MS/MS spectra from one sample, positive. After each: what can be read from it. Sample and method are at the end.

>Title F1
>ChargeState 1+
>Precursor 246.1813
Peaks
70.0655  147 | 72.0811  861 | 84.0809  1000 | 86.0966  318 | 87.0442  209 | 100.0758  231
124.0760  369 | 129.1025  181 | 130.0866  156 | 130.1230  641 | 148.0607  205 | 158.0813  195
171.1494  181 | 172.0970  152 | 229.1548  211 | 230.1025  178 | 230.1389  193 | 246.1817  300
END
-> C11H24N3O3+; most likely C11H23N3O3 as [M+H]+. No structure assigned. Likely class: Carboxylic acids and derivatives. Estimated probability 0.84. RT 0.3 min.
Peak formulas, by exact mass: 246.1817: precursor; 229.1548: C11H21N2O3+ loss of NH3; 172.0970: C8H14NO3+ loss of C3H10N2; 171.1494: C9H19N2O+ loss of C2H5NO2; 158.0813: C7H12NO3+ loss of C4H12N2; 130.1230: C7H16NO+; 130.0866: C6H12NO2+; 129.1025: C6H13N2O+; 124.0760: C7H10NO+; 100.0758: C5H10NO+; 87.0442: C4H7O2+; 86.0966: C5H12N+; 84.0809: C5H10N+; 72.0811: C4H10N+; 70.0655: C4H8N+

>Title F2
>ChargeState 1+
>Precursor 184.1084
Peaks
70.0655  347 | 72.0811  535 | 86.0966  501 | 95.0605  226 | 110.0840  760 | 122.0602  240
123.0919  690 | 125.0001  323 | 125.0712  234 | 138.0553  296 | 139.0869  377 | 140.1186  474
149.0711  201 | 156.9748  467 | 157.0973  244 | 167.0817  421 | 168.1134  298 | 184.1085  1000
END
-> C8H14N3O2+; most likely C8H13N3O2 as [M+H]+. No structure assigned. Estimated probability 0.83. RT 0.2 min.
Peak formulas, by exact mass: 184.1085: precursor; 167.0817: C8H11N2O2+ loss of NH3; 157.0973: C7H13N2O2+ loss of HCN; 149.0711: C8H9N2O+ loss of H2O + NH3; 140.1186: C7H14N3+ loss of CO2; 139.0869: C7H11N2O+ loss of CH3NO; 138.0553: C7H8NO2+ loss of CH6N2; 125.0712: C6H9N2O+ loss of C2H5NO; 123.0919: C7H11N2+ loss of CH3NO2; 122.0602: C7H8NO+ loss of CH6N2O; 95.0605: C5H7N2+ loss of C3H7NO2; 86.0966: C5H12N+ loss of C3H2N2O2; 72.0811: C4H10N+; 70.0655: C4H8N+
Candidates for C8H13N3O2 [M+H]+, with the chance of each: 2-amino-3-(3-ethylimidazol-4-yl)propanoic acid, CCn1cncc1CC(N)C(=O)O 0.05; 2-amino-3-(2,3-dimethylimidazol-4-yl)propanoic acid, Cc1ncc(CC(N)C(=O)O)n1C 0.05; something else 0.90

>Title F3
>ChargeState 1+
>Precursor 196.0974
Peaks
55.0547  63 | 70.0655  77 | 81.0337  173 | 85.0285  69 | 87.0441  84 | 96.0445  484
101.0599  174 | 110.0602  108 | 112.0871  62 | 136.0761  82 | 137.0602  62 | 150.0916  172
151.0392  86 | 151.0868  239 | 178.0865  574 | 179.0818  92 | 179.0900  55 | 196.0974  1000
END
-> The ion is C10H14NO3+. Estimated probability 0.99. RT 0.5 min.
Peak formulas, by exact mass: 196.0974: precursor; 178.0865: C10H12NO2+ loss of H2O; 151.0392: C8H7O3+ loss of C2H7N; 150.0916: C9H12NO+ loss of CH2O2; 137.0602: C8H9O2+ loss of C2H5NO; 136.0761: C8H10NO+ loss of C2H4O2; 110.0602: C6H8NO+ loss of C4H6O2; 101.0599: C5H9O2+ loss of C5H5NO; 96.0445: C5H6NO+; 87.0441: C4H7O2+; 85.0285: C4H5O2+; 81.0337: C5H5O+; 70.0655: C4H8N+; 55.0547: C4H7+

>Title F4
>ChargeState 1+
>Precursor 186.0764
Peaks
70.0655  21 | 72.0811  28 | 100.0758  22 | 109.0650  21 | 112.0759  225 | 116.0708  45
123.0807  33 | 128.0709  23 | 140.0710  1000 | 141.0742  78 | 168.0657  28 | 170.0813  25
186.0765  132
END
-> The ion is C8H12NO4+. Estimated probability 1.00. RT 0.4 min.
Peak formulas, by exact mass: 186.0765: precursor; 140.0710: C7H10NO2+ loss of CH2O2; 116.0708: C5H10NO2+ loss of C3H2O2; 112.0759: C6H10NO+ loss of C2H2O3
Candidates for C8H11NO4 [M+H]+, with the chance of each: 1-(2-oxopropanoyl)pyrrolidine-2-carboxylic acid, CC(=O)C(=O)N1CCCC1C(=O)O 0.23; something else 0.77

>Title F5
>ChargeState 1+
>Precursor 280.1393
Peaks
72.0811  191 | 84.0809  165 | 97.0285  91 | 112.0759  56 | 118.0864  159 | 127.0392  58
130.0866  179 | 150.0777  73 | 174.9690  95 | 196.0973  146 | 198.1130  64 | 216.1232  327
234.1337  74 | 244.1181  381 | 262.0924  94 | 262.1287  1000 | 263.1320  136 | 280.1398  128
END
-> C11H22NO7+; most likely C11H21NO7 as [M+H]+. No structure assigned. Likely class: Carboxylic acids and derivatives. Estimated probability 0.90. RT 0.3 min.
Peak formulas, by exact mass: 280.1398: precursor; 262.1287: C11H20NO6+ loss of H2O; 244.1181: C11H18NO5+ loss of 2 H2O; 234.1337: C10H20NO5+ loss of CH2O2; 216.1232: C10H18NO4+ loss of CH2O2 + H2O; 198.1130: C10H16NO3+ loss of CH6O4; 196.0973: C10H14NO3+ loss of CH8O4; 130.0866: C6H12NO2+; 127.0392: C6H7O3+; 118.0864: C5H12NO2+; 112.0759: C6H10NO+; 97.0285: C5H5O2+; 84.0809: C5H10N+; 72.0811: C4H10N+
Candidates for C11H21NO7 [M+H]+, with the chance of each: N-(1-deoxy-fructopyranos-1-yl)-valine betaine, CC(C)C(NCC1(O)OCC(O)C(O)C1O)C(=O)O 0.16; N-(1-Deoxy-1-fructosyl)valine, CC(C)C(NCC1(O)OC(CO)C(O)C1O)C(=O)O 0.13; CC(C)C(NCC(=O)C(O)C(O)C(O)CO)C(=O)O 0.11; something else 0.60

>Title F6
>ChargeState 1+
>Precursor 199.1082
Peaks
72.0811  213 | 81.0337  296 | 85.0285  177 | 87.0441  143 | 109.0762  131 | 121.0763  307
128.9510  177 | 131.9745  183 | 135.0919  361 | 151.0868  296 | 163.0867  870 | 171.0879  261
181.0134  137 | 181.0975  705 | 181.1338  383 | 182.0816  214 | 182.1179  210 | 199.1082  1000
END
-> C9H15N2O3+; most likely C9H14N2O3 as [M+H]+. No structure assigned. Estimated probability 0.93. RT 0.5 min.
Peak formulas, by exact mass: 199.1082: precursor; 182.0816: C9H12NO3+ loss of NH3; 181.0975: C9H13N2O2+ loss of H2O; 163.0867: C9H11N2O+ loss of 2 H2O; 151.0868: C8H11N2O+ loss of CH4O2; 135.0919: C8H11N2+ loss of CH2O2 + H2O; 121.0763: C7H9N2+ loss of C2H6O3; 109.0762: C6H9N2+ loss of C3H6O3; 87.0441: C4H7O2+; 85.0285: C4H5O2+; 81.0337: C5H5O+; 72.0811: C4H10N+
Candidates for C9H14N2O3 [M+H]+, with the chance of each: 2-Methyl-3-(2',3',4'-trihydroxybutyl)pyrazine, Cc1nccnc1CC(O)C(O)CO 0.36; 4-(6-methylpyrazin-2-yl)butane-1,2,3-triol, Cc1cncc(CC(O)C(O)CO)n1 0.13; something else 0.51

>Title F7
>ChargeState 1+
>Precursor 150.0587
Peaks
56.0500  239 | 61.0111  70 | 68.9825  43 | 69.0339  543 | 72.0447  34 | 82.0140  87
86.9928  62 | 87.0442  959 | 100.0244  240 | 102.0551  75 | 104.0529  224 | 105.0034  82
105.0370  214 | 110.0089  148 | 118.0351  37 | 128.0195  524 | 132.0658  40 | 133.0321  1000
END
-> C5H12NO2S+; most likely C5H11NO2S as [M+H]+. No structure assigned. Estimated probability 0.94. RT 0.3 min.
Peak formulas, by exact mass: 133.0321: C5H9O2S+ loss of NH3; 105.0370: C4H9OS+ loss of CH3NO; 104.0529: C4H10NS+ loss of CH2O2; 102.0551: C4H8NO2+ loss of CH4S; 87.0442: C4H7O2+ loss of CH5NS; 69.0339: C4H5O+ loss of CH7NOS; 61.0111: C2H5S+ loss of C3H7NO2; 56.0500: C3H6N+ loss of C2H6O2S
Candidates for C5H11NO2S [M+H]+, with the chance of each: Methionine, CSCCC(N)C(=O)O 0.18; something else 0.82

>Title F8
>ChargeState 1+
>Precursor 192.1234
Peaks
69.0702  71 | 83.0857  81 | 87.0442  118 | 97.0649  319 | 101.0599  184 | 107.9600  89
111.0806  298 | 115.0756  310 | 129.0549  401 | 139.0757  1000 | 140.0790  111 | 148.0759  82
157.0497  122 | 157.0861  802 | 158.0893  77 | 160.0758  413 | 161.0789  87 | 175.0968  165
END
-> C8H18NO4+; most likely C8H14O4 as [M+NH4]+. No structure assigned. Estimated probability 0.95. RT 0.5 min.
Peak formulas, by exact mass: 175.0968: C8H15O4+ loss of NH3; 157.0861: C8H13O3+ loss of H2O + NH3; 139.0757: C8H11O2+ loss of 2 H2O + NH3; 129.0549: C6H9O3+ loss of C2H9NO; 115.0756: C6H11O2+ loss of C2H7NO2; 111.0806: C7H11O+ loss of CH7NO3; 101.0599: C5H9O2+ loss of C3H9NO2; 97.0649: C6H9O+ loss of C2H9NO3; 87.0442: C4H7O2+; 83.0857: C6H11+; 69.0702: C5H9+

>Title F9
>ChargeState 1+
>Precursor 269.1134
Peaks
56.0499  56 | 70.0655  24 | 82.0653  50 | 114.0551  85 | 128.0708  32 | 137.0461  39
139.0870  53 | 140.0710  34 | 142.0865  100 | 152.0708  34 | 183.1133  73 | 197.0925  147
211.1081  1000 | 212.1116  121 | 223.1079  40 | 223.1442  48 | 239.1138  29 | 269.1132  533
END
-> C12H17N2O5+; most likely C12H16N2O5 as [M+H]+. No structure assigned. Estimated probability 0.87. RT 0.5 min.
Peak formulas, by exact mass: 269.1132: precursor; 223.1079: C11H15N2O3+ loss of CH2O2; 211.1081: C10H15N2O3+ loss of C2H2O2; 197.0925: C9H13N2O3+ loss of C3H4O2; 183.1133: C9H15N2O2+ loss of C3H2O3; 142.0865: C7H12NO2+; 139.0870: C7H11N2O+; 114.0551: C5H8NO2+; 82.0653: C5H8N+; 56.0499: C3H6N+

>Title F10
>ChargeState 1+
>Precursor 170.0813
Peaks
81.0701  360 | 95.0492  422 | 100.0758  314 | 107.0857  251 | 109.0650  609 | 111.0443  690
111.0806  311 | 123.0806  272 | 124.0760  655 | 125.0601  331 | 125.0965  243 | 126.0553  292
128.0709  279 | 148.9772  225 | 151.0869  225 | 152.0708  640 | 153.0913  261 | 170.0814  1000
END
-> The ion is C8H12NO3+. Estimated probability 0.99. RT 0.5 min.
Peak formulas, by exact mass: 170.0814: precursor; 152.0708: C8H10NO2+ loss of H2O; 128.0709: C6H10NO2+ loss of C2H2O; 126.0553: C6H8NO2+ loss of C2H4O; 125.0601: C7H9O2+ loss of CH3NO; 124.0760: C7H10NO+ loss of CH2O2; 111.0806: C7H11O+ loss of CHNO2; 111.0443: C6H7O2+ loss of C2H5NO; 109.0650: C7H9O+ loss of CH3NO2; 100.0758: C5H10NO+ loss of C3H2O2; 95.0492: C6H7O+ loss of C2H5NO2; 81.0701: C6H9+ loss of C2H3NO3

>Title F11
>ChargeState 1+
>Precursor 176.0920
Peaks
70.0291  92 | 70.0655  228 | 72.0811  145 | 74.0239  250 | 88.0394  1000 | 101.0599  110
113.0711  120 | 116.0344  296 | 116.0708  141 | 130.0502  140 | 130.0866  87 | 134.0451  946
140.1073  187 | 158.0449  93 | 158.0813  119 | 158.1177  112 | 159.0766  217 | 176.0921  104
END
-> C7H14NO4+; most likely C7H13NO4 as [M+H]+. No structure assigned. Estimated probability 0.94. RT 0.3 min.
Peak formulas, by exact mass: 176.0921: precursor; 158.0813: C7H12NO3+ loss of H2O; 134.0451: C4H8NO4+ loss of C3H6; 130.0866: C6H12NO2+ loss of CH2O2; 130.0502: C5H8NO3+ loss of C2H6O; 116.0708: C5H10NO2+ loss of C2H4O2; 116.0344: C4H6NO3+ loss of C3H8O; 101.0599: C5H9O2+ loss of C2H5NO2; 88.0394: C3H6NO2+ loss of C4H8O2; 74.0239: C2H4NO2+; 72.0811: C4H10N+; 70.0655: C4H8N+; 70.0291: C3H4NO+

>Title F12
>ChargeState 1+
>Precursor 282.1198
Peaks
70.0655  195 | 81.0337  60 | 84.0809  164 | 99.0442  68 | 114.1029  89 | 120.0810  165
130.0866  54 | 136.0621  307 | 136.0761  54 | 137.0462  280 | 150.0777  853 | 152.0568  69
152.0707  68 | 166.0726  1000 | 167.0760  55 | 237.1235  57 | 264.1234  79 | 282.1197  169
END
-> The ion is C11H16N5O4+. Estimated probability 0.97. RT 0.5 min.
Peak formulas, by exact mass: 282.1197: precursor; 166.0726: C6H8N5O+; 152.0707: C8H10NO2+; 152.0568: C5H6N5O+; 150.0777: C6H8N5+; 137.0462: C5H5N4O+; 136.0761: C8H10NO+; 136.0621: C5H6N5+; 130.0866: C6H12NO2+; 120.0810: C8H10N+; 114.1029: C5H12N3+; 99.0442: C5H7O2+; 84.0809: C5H10N+; 81.0337: C5H5O+; 70.0655: C4H8N+

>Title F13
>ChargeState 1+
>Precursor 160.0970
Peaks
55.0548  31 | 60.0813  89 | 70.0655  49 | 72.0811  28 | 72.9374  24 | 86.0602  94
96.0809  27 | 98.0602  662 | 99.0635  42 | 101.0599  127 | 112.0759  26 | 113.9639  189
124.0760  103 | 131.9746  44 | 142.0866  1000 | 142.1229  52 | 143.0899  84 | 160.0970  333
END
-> C7H14NO3+; most likely C7H13NO3 as [M+H]+. No structure assigned. Estimated probability 0.99. RT 0.4 min.
Peak formulas, by exact mass: 160.0970: precursor; 142.0866: C7H12NO2+ loss of H2O; 124.0760: C7H10NO+ loss of 2 H2O; 101.0599: C5H9O2+ loss of C2H5NO; 98.0602: C5H8NO+ loss of C2H6O2; 86.0602: C4H8NO+ loss of C3H6O2; 70.0655: C4H8N+ loss of C3H6O3; 60.0813: C3H10N+
Candidates for C7H13NO3 [M+H]+, with the chance of each: 1-(2,3-dihydroxypropyl)pyrrolidin-2-one, O=C1CCCN1CC(O)CO (in silico) 0.19; something else 0.81

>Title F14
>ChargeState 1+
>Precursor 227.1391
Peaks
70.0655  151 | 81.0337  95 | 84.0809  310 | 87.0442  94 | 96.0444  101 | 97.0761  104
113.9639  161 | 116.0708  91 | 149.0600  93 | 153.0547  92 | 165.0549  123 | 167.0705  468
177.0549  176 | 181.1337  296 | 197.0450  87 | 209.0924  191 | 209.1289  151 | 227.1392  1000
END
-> C11H19N2O3+; most likely C11H18N2O3 as [M+H]+. No structure assigned. Estimated probability 0.84. RT 0.5 min.
Peak formulas, by exact mass: 227.1392: precursor; 209.1289: C11H17N2O2+ loss of H2O; 181.1337: C10H17N2O+ loss of CH2O2; 167.0705: C9H11O3+ loss of C2H8N2; 153.0547: C8H9O3+ loss of C3H10N2; 149.0600: C9H9O2+ loss of C2H10N2O; 116.0708: C5H10NO2+; 97.0761: C5H9N2+; 96.0444: C5H6NO+; 87.0442: C4H7O2+; 84.0809: C5H10N+; 81.0337: C5H5O+; 70.0655: C4H8N+

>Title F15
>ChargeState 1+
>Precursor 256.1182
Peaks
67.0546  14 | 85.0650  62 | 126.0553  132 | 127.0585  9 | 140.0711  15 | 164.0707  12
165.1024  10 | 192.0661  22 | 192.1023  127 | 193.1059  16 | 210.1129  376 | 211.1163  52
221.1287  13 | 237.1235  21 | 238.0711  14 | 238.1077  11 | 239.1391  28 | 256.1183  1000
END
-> C12H18NO5+; most likely C12H17NO5 as [M+H]+. No structure assigned. Likely class: Carboxylic acids and derivatives. Estimated probability 0.91. RT 0.6 min.
Peak formulas, by exact mass: 256.1183: precursor; 210.1129: C11H16NO3+ loss of CH2O2; 192.1023: C11H14NO2+ loss of CH2O2 + H2O; 192.0661: C10H10NO3+ loss of C2H8O2; 126.0553: C6H8NO2+; 85.0650: C5H9O+

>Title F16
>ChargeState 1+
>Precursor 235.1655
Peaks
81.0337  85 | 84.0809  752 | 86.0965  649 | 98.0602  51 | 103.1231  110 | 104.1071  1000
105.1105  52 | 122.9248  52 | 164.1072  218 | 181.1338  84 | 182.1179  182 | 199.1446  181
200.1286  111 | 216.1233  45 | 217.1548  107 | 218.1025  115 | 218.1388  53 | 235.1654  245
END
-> C10H23N2O4+; most likely C10H22N2O4 as [M+H]+. No structure assigned. Estimated probability 0.92. RT 0.2 min.
Peak formulas, by exact mass: 235.1654: precursor; 218.1388: C10H20NO4+ loss of NH3; 217.1548: C10H21N2O3+ loss of H2O; 200.1286: C10H18NO3+ loss of H2O + NH3; 199.1446: C10H19N2O2+ loss of 2 H2O; 182.1179: C10H16NO2+ loss of 2 H2O + NH3; 181.1338: C10H17N2O+ loss of 3 H2O; 164.1072: C10H14NO+ loss of H9NO3; 104.1071: C5H14NO+; 103.1231: C5H15N2+; 98.0602: C5H8NO+; 86.0965: C5H12N+; 84.0809: C5H10N+; 81.0337: C5H5O+

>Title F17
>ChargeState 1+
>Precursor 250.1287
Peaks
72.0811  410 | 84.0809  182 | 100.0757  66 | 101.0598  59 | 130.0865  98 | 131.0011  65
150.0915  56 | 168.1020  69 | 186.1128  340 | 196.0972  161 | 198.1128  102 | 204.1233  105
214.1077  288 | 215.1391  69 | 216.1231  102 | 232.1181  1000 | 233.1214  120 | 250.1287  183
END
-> C10H20NO6+; most likely C10H19NO6 as [M+H]+. No structure assigned. Estimated probability 0.90. RT 0.3 min.
Peak formulas, by exact mass: 250.1287: precursor; 232.1181: C10H18NO5+ loss of H2O; 214.1077: C10H16NO4+ loss of 2 H2O; 204.1233: C9H18NO4+ loss of CH2O2; 196.0972: C10H14NO3+ loss of 3 H2O; 186.1128: C9H16NO3+ loss of CH2O2 + H2O; 168.1020: C9H14NO2+ loss of CH6O4; 150.0915: C9H12NO+; 130.0865: C6H12NO2+; 101.0598: C5H9O2+; 100.0757: C5H10NO+; 84.0809: C5H10N+; 72.0811: C4H10N+
Candidates for C10H19NO6 [M+H]+, with the chance of each: CC(C)C(NCC1(O)OCC(O)C1O)C(=O)O (in silico) 0.12; CC(C)C(NCC(=O)C(O)C(O)CO)C(=O)O 0.08; something else 0.80

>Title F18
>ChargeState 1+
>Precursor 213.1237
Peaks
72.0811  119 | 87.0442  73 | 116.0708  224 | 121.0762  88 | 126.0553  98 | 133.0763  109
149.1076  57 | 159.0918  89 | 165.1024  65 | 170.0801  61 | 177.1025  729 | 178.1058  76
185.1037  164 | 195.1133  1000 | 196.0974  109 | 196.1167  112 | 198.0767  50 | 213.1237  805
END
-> C10H17N2O3+; most likely C10H16N2O3 as [M+H]+. No structure assigned. Estimated probability 0.99. RT 0.5 min.
Peak formulas, by exact mass: 213.1237: precursor; 196.0974: C10H14NO3+ loss of NH3; 195.1133: C10H15N2O2+ loss of H2O; 177.1025: C10H13N2O+ loss of 2 H2O; 165.1024: C9H13N2O+ loss of CH4O2; 159.0918: C10H11N2+ loss of 3 H2O; 149.1076: C9H13N2+ loss of CH2O2 + H2O; 133.0763: C8H9N2+ loss of C2H8O3; 126.0553: C6H8NO2+ loss of C4H9NO; 121.0762: C7H9N2+ loss of C3H8O3; 116.0708: C5H10NO2+ loss of C5H7NO; 87.0442: C4H7O2+; 72.0811: C4H10N+
Candidates for C10H16N2O3 [M+H]+, with the chance of each: OCCc1cnc(CCO)c(CCO)n1 (in silico) 0.16; something else 0.84

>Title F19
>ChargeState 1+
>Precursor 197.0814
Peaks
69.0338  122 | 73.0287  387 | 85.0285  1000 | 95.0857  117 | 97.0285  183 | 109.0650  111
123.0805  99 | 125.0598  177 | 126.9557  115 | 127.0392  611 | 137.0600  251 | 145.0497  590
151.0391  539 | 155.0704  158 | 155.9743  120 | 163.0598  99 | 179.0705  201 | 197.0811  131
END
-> Ion C10H13O4+; neutral C10H12O4, RDBE 5; structure open. RT 0.1 min.
Peak formulas, by exact mass: 197.0811: precursor; 179.0705: C10H11O3+ loss of H2O; 155.0704: C8H11O3+ loss of C2H2O; 151.0391: C8H7O3+ loss of C2H6O; 145.0497: C6H9O4+ loss of C4H4; 137.0600: C8H9O2+ loss of C2H4O2; 127.0392: C6H7O3+ loss of C4H6O; 125.0598: C7H9O2+ loss of C3H4O2; 123.0805: C8H11O+ loss of C2H2O3; 109.0650: C7H9O+ loss of C3H4O3; 97.0285: C5H5O2+; 95.0857: C7H11+; 85.0285: C4H5O2+; 73.0287: C3H5O2+; 69.0338: C4H5O+

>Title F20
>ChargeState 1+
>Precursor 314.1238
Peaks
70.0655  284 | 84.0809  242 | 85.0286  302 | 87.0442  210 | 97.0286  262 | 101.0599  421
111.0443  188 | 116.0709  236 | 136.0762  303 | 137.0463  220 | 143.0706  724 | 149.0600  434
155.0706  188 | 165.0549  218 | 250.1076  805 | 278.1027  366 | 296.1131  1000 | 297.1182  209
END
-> C14H20NO7+; most likely C14H19NO7 as [M+H]+. No structure assigned. Estimated probability 0.97. RT 0.4 min.
Peak formulas, by exact mass: 296.1131: C14H18NO6+ loss of H2O; 278.1027: C14H16NO5+ loss of 2 H2O; 250.1076: C13H16NO4+ loss of CH2O2 + H2O; 165.0549: C9H9O3+; 155.0706: C8H11O3+; 149.0600: C9H9O2+; 143.0706: C7H11O3+; 136.0762: C8H10NO+; 116.0709: C5H10NO2+; 111.0443: C6H7O2+; 101.0599: C5H9O2+; 97.0286: C5H5O2+; 87.0442: C4H7O2+; 85.0286: C4H5O2+; 84.0809: C5H10N+; 70.0655: C4H8N+

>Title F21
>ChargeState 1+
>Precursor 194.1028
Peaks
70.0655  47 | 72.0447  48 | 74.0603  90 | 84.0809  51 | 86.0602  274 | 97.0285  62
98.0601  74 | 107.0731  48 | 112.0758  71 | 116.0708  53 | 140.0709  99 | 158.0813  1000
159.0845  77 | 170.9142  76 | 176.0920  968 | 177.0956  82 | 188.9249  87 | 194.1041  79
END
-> C7H16NO5+; most likely C7H15NO5 as [M+H]+. No structure assigned. Likely class: Organooxygen compounds. Estimated probability 0.97. RT 0.3 min.
Peak formulas, by exact mass: 194.1041: precursor; 176.0920: C7H14NO4+ loss of H2O; 158.0813: C7H12NO3+ loss of 2 H2O; 140.0709: C7H10NO2+ loss of 3 H2O; 116.0708: C5H10NO2+ loss of C2H6O3; 112.0758: C6H10NO+ loss of CH6O4; 98.0601: C5H8NO+ loss of C2H8O4; 97.0285: C5H5O2+ loss of C2H11NO3; 86.0602: C4H8NO+; 84.0809: C5H10N+; 74.0603: C3H8NO+; 72.0447: C3H6NO+; 70.0655: C4H8N+
Candidates for C7H15NO5 [M+H]+, with the chance of each: 5-(ethylamino)oxane-2,3,4,6-tetrol, CCNC1C(O)OC(O)C(O)C1O 0.05; 2-(ethylaminooxy)-3,4,5-trihydroxypentanal, CCNOC(C=O)C(O)C(O)CO 0.04; N-Methylglucosamine, CNC(C=O)C(O)C(O)C(O)CO 0.03; something else 0.88

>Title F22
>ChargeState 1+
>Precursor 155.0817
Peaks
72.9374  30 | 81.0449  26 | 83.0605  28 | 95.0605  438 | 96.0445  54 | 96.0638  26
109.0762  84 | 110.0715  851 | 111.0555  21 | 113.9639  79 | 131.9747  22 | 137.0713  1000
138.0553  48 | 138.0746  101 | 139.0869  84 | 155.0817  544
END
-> C7H11N2O2+; most likely C7H10N2O2 as [M+H]+. No structure assigned. Estimated probability 0.97. RT 0.3 min.
Peak formulas, by exact mass: 155.0817: precursor; 138.0553: C7H8NO2+ loss of NH3; 137.0713: C7H9N2O+ loss of H2O; 109.0762: C6H9N2+ loss of CH2O2; 96.0445: C5H6NO+ loss of C2H5NO; 95.0605: C5H7N2+ loss of C2H4O2
Candidates for C7H10N2O2 [M+H]+, with the chance of each: 3-(1-methylimidazol-4-yl)propanoic acid, Cn1cnc(CCC(=O)O)c1 0.13; something else 0.87

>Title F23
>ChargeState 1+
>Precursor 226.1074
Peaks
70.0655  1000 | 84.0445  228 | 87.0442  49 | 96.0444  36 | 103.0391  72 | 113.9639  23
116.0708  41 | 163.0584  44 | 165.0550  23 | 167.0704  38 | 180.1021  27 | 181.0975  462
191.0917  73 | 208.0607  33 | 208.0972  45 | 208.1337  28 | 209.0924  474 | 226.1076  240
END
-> The ion is C11H16NO4+. Estimated probability 0.99. RT 0.5 min.
Peak formulas, by exact mass: 226.1076: precursor; 208.0972: C11H14NO3+ loss of H2O; 116.0708: C5H10NO2+; 103.0391: C4H7O3+; 87.0442: C4H7O2+; 84.0445: C4H6NO+; 70.0655: C4H8N+

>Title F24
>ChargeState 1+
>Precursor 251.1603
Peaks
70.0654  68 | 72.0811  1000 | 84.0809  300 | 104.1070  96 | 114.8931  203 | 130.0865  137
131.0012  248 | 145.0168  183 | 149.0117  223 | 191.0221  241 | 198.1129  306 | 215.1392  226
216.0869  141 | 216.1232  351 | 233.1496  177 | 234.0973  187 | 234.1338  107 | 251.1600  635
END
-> C10H23N2O5+; most likely C10H22N2O5 as [M+H]+. No structure assigned. Likely class: Organooxygen compounds. Estimated probability 0.98. RT 0.2 min.
Peak formulas, by exact mass: 251.1600: precursor; 234.1338: C10H20NO5+ loss of NH3; 233.1496: C10H21N2O4+ loss of H2O; 216.1232: C10H18NO4+ loss of H2O + NH3; 215.1392: C10H19N2O3+ loss of 2 H2O; 198.1129: C10H16NO3+ loss of 2 H2O + NH3; 130.0865: C6H12NO2+; 104.1070: C5H14NO+; 84.0809: C5H10N+; 72.0811: C4H10N+; 70.0654: C4H8N+

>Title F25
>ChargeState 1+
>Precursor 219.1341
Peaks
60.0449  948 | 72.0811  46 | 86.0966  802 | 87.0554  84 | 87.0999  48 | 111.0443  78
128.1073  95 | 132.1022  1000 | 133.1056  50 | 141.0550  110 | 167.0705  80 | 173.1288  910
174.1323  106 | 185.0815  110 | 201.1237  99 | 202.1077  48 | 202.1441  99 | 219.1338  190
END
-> C9H19N2O4+; most likely C9H18N2O4 as [M+H]+. No structure assigned. Estimated probability 0.98. RT 0.5 min.
Peak formulas, by exact mass: 219.1338: precursor; 202.1077: C9H16NO4+ loss of NH3; 201.1237: C9H17N2O3+ loss of H2O; 173.1288: C8H17N2O2+ loss of CH2O2; 141.0550: C7H9O3+ loss of C2H10N2O; 132.1022: C6H14NO2+ loss of C3H5NO2; 128.1073: C7H14NO+ loss of C2H5NO3; 111.0443: C6H7O2+; 87.0554: C3H7N2O+; 86.0966: C5H12N+; 72.0811: C4H10N+; 60.0449: C2H6NO+
Candidates for C9H18N2O4 [M+H]+, with the chance of each: Ser-Ile, CCC(C)C(NC(=O)C(N)CO)C(=O)O 0.06; Serylleucine, CC(C)CC(NC(=O)C(N)CO)C(=O)O 0.05; something else 0.89

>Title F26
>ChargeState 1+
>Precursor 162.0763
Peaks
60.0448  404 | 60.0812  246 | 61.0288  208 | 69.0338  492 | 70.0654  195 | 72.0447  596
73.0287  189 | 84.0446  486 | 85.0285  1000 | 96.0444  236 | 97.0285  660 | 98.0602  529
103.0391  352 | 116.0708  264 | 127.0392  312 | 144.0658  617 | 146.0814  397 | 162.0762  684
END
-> The ion is C6H12NO4+. Estimated probability 1.00. RT 0.2 min.
Peak formulas, by exact mass: 162.0762: precursor; 144.0658: C6H10NO3+ loss of H2O; 127.0392: C6H7O3+ loss of H2O + NH3; 116.0708: C5H10NO2+ loss of CH2O2; 103.0391: C4H7O3+ loss of C2H5NO; 98.0602: C5H8NO+ loss of CH2O2 + H2O; 97.0285: C5H5O2+ loss of CH7NO2; 96.0444: C5H6NO+ loss of CH6O3; 85.0285: C4H5O2+ loss of C2H7NO2; 84.0446: C4H6NO+ loss of C2H6O3; 73.0287: C3H5O2+ loss of C3H7NO2; 72.0447: C3H6NO+ loss of C3H6O3; 70.0654: C4H8N+ loss of C2H4O4; 69.0338: C4H5O+ loss of C2H7NO3; 61.0288: C2H5O2+; 60.0812: C3H10N+; 60.0448: C2H6NO+

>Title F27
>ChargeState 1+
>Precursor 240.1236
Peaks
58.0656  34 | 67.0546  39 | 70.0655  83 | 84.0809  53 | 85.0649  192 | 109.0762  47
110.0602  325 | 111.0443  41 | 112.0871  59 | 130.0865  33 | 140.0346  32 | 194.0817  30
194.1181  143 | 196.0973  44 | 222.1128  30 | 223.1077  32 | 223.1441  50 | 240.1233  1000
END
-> C12H18NO4+; most likely C12H17NO4 as [M+H]+. No structure assigned. Estimated probability 0.81. RT 0.4 min.
Peak formulas, by exact mass: 240.1233: precursor; 222.1128: C12H16NO3+ loss of H2O; 196.0973: C10H14NO3+ loss of C2H4O; 194.1181: C11H16NO2+ loss of CH2O2; 194.0817: C10H12NO3+ loss of C2H6O; 140.0346: C6H6NO3+; 130.0865: C6H12NO2+; 111.0443: C6H7O2+; 110.0602: C6H8NO+; 85.0649: C5H9O+; 84.0809: C5H10N+; 70.0655: C4H8N+; 67.0546: C5H7+; 58.0656: C3H8N+

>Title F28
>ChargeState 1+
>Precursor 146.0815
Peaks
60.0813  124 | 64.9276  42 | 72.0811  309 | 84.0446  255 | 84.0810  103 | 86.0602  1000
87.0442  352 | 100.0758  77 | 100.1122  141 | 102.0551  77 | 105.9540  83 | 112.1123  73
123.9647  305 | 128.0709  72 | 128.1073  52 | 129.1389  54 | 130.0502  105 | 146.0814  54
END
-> The ion is C6H12NO3+. Estimated probability 1.00. RT 0.4 min.
Peak formulas, by exact mass: 146.0814: precursor; 130.0502: C5H8NO3+ loss of CH4; 128.0709: C6H10NO2+ loss of H2O; 102.0551: C4H8NO2+ loss of C2H4O; 100.0758: C5H10NO+ loss of CH2O2; 87.0442: C4H7O2+ loss of C2H5NO; 86.0602: C4H8NO+ loss of C2H4O2; 84.0810: C5H10N+ loss of CH2O3; 84.0446: C4H6NO+ loss of C2H6O2; 72.0811: C4H10N+ loss of C2H2O3; 60.0813: C3H10N+ loss of C3H2O3

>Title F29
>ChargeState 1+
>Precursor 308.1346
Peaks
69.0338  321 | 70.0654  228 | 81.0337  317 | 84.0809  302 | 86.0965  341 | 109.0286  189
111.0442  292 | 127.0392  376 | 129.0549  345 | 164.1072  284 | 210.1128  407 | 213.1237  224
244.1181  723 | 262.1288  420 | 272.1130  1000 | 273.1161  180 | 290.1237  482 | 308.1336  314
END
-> C12H22NO8+; most likely C12H21NO8 as [M+H]+. No structure assigned. Estimated probability 0.94. RT 0.4 min.
Peak formulas, by exact mass: 308.1336: precursor; 290.1237: C12H20NO7+ loss of H2O; 272.1130: C12H18NO6+ loss of 2 H2O; 262.1288: C11H20NO6+ loss of CH2O2; 244.1181: C11H18NO5+ loss of CH2O2 + H2O; 210.1128: C11H16NO3+ loss of CH6O5; 164.1072: C10H14NO+; 129.0549: C6H9O3+; 127.0392: C6H7O3+; 111.0442: C6H7O2+; 109.0286: C6H5O2+; 86.0965: C5H12N+; 84.0809: C5H10N+; 81.0337: C5H5O+; 70.0654: C4H8N+; 69.0338: C4H5O+
Candidates for C12H21NO8 [M+H]+, with the chance of each: CC(C)CC(NC(=O)C1OC(O)C(O)C(O)C1O)C(=O)O (in silico) 0.14; CCC(C)C(NC(=O)C1OC(O)C(O)C(O)C1O)C(=O)O (in silico) 0.03; something else 0.83

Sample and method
Sample origin: Homo sapiens
Acquired on: Q Exactive
Study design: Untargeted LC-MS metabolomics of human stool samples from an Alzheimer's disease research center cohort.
Material: stool
Title: U19 Stanford ADRC Samples
